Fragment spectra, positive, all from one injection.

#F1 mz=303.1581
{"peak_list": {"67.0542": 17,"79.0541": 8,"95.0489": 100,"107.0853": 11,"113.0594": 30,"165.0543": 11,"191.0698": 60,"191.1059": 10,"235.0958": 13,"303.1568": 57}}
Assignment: The ion is C18H23O4+. (p = 1.00). RT 208 s.

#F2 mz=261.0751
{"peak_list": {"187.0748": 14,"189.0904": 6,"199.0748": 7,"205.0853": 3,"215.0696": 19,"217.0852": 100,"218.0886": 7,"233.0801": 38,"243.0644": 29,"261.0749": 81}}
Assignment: Ion C14H13O5+, likely [M+H]+ of C14H12O5; structure open. (p = 0.90). RT 208 s.
Chance of each structure: 1-deoxyrubralactone, COc1cc(O)c2c(=O)oc3c(c2c1)C(C)CC3=O as [M+H]+: 0.19; Alternarienonic acid, COc1cc(O)c(C(=O)O)c(C2=C(C)CC(O)C2=O)c1 as [M+H-H2O]+: 0.07; none of these: 0.74

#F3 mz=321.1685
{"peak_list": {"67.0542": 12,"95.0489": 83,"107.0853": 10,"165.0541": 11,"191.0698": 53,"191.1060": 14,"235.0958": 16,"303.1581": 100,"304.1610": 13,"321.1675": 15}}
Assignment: Ion C18H25O5+, likely [M+H]+ of C18H24O5; structure open. (p = 0.92). RT 209 s.

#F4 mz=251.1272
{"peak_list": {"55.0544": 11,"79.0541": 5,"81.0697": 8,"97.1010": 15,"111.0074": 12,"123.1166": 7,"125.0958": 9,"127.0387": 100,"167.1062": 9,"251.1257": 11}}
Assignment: Ion C14H19O4+, likely [M+H]+ of C14H18O4; structure open. (p = 0.96). RT 209 s.
Chance of each structure for C14H18O4 [M+H]+: C=CCCCCCC(=O)Cc1cc(O)cc(=O)o1 (in silico): 0.14; none of these: 0.86

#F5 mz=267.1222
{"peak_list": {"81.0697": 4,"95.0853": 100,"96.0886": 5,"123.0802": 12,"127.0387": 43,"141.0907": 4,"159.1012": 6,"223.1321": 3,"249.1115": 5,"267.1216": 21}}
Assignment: The ion is C14H19O5+. (p = 0.99). RT 210 s.

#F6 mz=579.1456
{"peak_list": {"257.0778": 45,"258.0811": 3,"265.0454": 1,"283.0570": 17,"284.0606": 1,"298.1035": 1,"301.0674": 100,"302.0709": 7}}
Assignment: The ion is C28H28NaO12+. (p = 0.97). RT 211 s.

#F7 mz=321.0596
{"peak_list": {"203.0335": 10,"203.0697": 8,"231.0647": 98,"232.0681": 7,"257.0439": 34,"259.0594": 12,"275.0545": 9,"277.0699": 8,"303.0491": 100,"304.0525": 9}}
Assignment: Ion C15H13O8+, likely [M+H]+ of C15H12O8; structure open. (p = 0.99). RT 212 s.
Chance of each structure for C15H12O8 [M+H]+: alternarian acid, COc1cc(O)c(C(=O)O)c(-c2c(C)cc(C(=O)O)oc2=O)c1: 0.30; Alternatain B, COc1cc(O)c(C(=O)O)c(-c2cc(=O)oc(C(=O)O)c2C)c1: 0.07; COc1cc(O)c(C(=O)O)c(-c2c(C)cc(=O)oc2C(=O)O)c1: 0.04; COc1cc(O)cc(-c2c(C)cc(C(=O)O)oc2=O)c1C(=O)O: 0.04; COc1cc(O)c2c(=O)oc(C(=O)O)c(C(C)=CC(=O)O)c2c1: 0.03; none of these: 0.52

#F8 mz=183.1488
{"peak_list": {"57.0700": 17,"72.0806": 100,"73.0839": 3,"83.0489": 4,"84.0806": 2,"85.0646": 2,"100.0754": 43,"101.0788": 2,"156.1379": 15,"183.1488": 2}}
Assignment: The ion is C10H19N2O+. (p = 1.00). RT 213 s.

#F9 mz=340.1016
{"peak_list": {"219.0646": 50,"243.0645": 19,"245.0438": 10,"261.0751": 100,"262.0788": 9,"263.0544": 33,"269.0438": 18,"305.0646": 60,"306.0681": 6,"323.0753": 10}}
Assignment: The ion is C15H18NO8+. (p = 1.00). RT 213 s.

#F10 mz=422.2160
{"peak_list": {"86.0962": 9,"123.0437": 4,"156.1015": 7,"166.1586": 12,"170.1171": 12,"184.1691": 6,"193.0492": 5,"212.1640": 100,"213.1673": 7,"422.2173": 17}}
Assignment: The ion is C22H32NO7+. Likely class: Carboxylic acids and derivatives. (p = 0.95). RT 214 s.
Chance of each structure for C22H31NO7 [M+H]+: CCC(C)C(NC1CCCC(C)OC(=O)Cc2cc(O)cc(O)c2C(=O)C1)C(=O)O (in silico): 0.06; CC(C)CC(NC1CCCC(C)OC(=O)Cc2cc(O)cc(O)c2C(=O)C1)C(=O)O (in silico): 0.04; none of these: 0.90

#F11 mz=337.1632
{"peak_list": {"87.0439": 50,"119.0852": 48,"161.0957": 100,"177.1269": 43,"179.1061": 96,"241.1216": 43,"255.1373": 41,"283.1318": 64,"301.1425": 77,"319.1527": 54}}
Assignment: Ion C18H25O6+, likely [M+H]+ of C18H24O6; structure open. (p = 0.79). RT 216 s.

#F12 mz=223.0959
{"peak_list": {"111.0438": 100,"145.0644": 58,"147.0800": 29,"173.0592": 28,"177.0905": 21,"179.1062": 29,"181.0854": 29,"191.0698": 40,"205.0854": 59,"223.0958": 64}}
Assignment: The ion is C12H15O4+. (p = 1.00). RT 217 s.

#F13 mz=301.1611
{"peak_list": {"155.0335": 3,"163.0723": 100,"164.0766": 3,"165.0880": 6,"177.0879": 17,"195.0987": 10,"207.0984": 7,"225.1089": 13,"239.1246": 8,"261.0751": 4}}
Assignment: Ion C11H21N6O4+, likely [M+H]+ of C11H20N6O4; structure open. (p = 0.94). RT 217 s.
Chance of each structure: COCNc1nc(N(CO)COC)nc(N(CO)COC)n1 as [M+H-H2O]+: 0.18; COCNc1nc(NC(C)=O)nc(N(COC)COC)n1 as [M+H]+: 0.07; COCN(CO)c1nc(NCO)nc(N(COC)COC)n1 as [M+H-H2O]+: 0.06; COCNc1nc(N(C)COC)nc(N(C=O)COC)n1 as [M+H]+: 0.04; none of these: 0.65

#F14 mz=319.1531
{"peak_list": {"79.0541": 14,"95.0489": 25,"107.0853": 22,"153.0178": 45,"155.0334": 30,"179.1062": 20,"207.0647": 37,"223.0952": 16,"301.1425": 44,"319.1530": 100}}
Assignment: The ion is C18H23O5+. (p = 1.00). RT 217 s.

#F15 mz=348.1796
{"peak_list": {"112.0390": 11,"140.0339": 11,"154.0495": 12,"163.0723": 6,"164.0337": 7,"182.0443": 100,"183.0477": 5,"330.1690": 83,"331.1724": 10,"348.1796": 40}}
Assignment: Ion C19H26NO5+, likely [M+H]+ of C19H25NO5; structure open. (p = 0.99). RT 219 s.

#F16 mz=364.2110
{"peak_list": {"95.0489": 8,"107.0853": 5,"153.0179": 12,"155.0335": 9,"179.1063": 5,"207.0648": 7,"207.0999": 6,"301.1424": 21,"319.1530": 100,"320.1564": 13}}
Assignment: The ion is C20H30NO5+. (p = 0.98). RT 219 s.

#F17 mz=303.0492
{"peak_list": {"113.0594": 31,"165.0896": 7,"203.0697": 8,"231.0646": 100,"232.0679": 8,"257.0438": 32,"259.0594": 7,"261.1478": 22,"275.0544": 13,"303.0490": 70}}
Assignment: The ion is C15H11O7+. (p = 1.00). RT 221 s.

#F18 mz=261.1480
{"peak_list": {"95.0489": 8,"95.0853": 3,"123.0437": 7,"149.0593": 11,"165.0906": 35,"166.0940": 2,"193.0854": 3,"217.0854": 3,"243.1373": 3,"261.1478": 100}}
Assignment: The ion is C16H21O3+. (p = 0.99). RT 221 s.

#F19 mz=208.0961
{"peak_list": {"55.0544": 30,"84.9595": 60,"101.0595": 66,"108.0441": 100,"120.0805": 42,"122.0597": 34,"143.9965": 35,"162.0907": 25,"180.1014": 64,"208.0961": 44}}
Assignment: The ion is C11H14NO3+. (p = 0.99). RT 223 s.
Chance of each structure: 5-[2-formyl-5-(hydroxymethyl)pyrrol-1-yl]pentanoic acid, O=Cc1ccc(CO)n1CCCCC(=O)O as [M+H-H2O]+ (in silico): 0.06; CC(C)C1C(=O)OCc2ccc(C=O)n21 as [M+H]+: 0.06; CC(CC(=O)O)Cn1c(C=O)ccc1CO as [M+H-H2O]+ (in silico): 0.03; none of these: 0.85

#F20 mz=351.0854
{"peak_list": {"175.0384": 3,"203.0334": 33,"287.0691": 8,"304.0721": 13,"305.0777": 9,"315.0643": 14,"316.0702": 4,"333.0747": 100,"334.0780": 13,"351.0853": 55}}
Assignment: The ion is C20H15O6+. (p = 1.00). RT 224 s.

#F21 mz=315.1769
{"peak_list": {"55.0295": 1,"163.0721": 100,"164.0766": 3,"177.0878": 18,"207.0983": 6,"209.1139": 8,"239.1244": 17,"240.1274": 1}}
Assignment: The ion is C12H23N6O4+. This ion alone may not settle the call. (p = 0.92). RT 225 s.

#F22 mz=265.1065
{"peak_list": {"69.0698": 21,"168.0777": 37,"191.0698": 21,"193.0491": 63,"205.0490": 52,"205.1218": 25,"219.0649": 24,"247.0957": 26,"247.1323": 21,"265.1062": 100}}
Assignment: The ion is C14H17O5+. (p = 1.00). RT 225 s.

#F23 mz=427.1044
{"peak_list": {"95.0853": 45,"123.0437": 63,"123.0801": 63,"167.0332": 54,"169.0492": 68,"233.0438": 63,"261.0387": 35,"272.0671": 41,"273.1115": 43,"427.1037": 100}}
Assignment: The ion is C19H23O9S+. (p = 0.99). RT 226 s.

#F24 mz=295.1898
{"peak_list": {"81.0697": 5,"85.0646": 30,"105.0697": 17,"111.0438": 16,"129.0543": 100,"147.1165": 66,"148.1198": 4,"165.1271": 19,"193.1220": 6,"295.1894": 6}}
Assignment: Ion C17H27O4+, likely [M+H]+ of C17H26O4; structure open. (p = 0.77). RT 228 s.

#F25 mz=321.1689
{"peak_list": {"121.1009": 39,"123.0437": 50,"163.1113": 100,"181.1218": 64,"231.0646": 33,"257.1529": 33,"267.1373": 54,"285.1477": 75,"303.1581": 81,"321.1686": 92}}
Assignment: Ion C18H25O5+, likely [M+H]+ of C18H24O5; structure open. (p = 0.97). RT 230 s.
Chance of each structure for C18H24O5 [M+H]+: CC12CCC3C(CCC4(O)C(O)C(=O)C=CC34O)C1CCC2=O: 0.04; Tricycloalternarene L, CC(CCC(=O)O)C1=CCC2(C)OC3=C(CC12)C(=O)CCC3O: 0.03; Tricycloalternarene a, CC(CCC(=O)O)C1=CCC2(C)OC3=C(CC12)C(=O)C(O)CC3: 0.03; none of these: 0.90

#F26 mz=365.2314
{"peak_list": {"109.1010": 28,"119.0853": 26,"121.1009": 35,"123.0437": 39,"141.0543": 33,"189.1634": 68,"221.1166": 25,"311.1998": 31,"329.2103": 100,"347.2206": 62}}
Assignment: The ion is C21H33O5+. (p = 1.00). RT 232 s.

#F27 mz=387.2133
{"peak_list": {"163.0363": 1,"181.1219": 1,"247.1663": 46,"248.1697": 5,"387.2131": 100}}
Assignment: Ion C21H32NaO5+, likely [M+Na]+ of C21H32O5; structure open. (p = 0.98). RT 232 s.
Chance of each structure for C21H32O5 [M+Na]+: Talarolutin B, CC1CC(=O)C2=C(O1)OC1(C)CCC3C(C)(C)C(O)CC(O)C3(C)C1C2: 0.22; Tricycloalternarene 6a, CC(CCC(O)C(C)(C)O)C1=CCC2(C)OC3=C(CC12)C(=O)CCC3O: 0.11; Tricycloalternarene E, CC(CO)CCCC(C)C1=CCC2(C)OC3=C(CC12O)C(=O)C(O)CC3: 0.11; Tricycloalternarene 6b, CC(CCC(O)C(C)(C)O)C1=CCC2(C)OC3=C(CC12)C(=O)C(O)CC3: 0.08; none of these: 0.48

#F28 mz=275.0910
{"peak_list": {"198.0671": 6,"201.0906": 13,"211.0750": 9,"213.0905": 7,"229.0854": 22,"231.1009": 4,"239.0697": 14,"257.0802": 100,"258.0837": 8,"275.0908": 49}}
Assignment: The ion is C15H15O5+. (p = 1.00). RT 233 s.

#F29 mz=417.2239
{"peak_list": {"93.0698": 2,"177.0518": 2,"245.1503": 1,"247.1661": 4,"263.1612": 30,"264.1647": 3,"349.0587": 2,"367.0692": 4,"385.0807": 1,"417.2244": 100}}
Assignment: Ion C22H34NaO6+, likely [M+Na]+ of C22H34O6; structure open. (p = 0.95). RT 234 s.
Chance of each structure for C22H34O6 [M+Na]+: Guignardone W, COC1CC(O)C2=C(CC3C(C(C)=CCC(O)C(C)(C)O)CCC3(C)O2)C1=O: 0.25; none of these: 0.75

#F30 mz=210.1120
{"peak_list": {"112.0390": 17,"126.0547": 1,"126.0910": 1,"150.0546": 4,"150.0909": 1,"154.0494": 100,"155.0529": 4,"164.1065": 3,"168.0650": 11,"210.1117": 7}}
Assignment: Ion C11H16NO3+, likely [M+H]+ of C11H15NO3; structure open. (p = 0.88). RT 235 s.

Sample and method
Sample origin: Alternaria
Acquired on: Q Exactive
Sample: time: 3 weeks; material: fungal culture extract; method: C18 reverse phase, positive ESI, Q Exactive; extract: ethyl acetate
Data set: Chemical and Genetic Fungal Diversity
Accession: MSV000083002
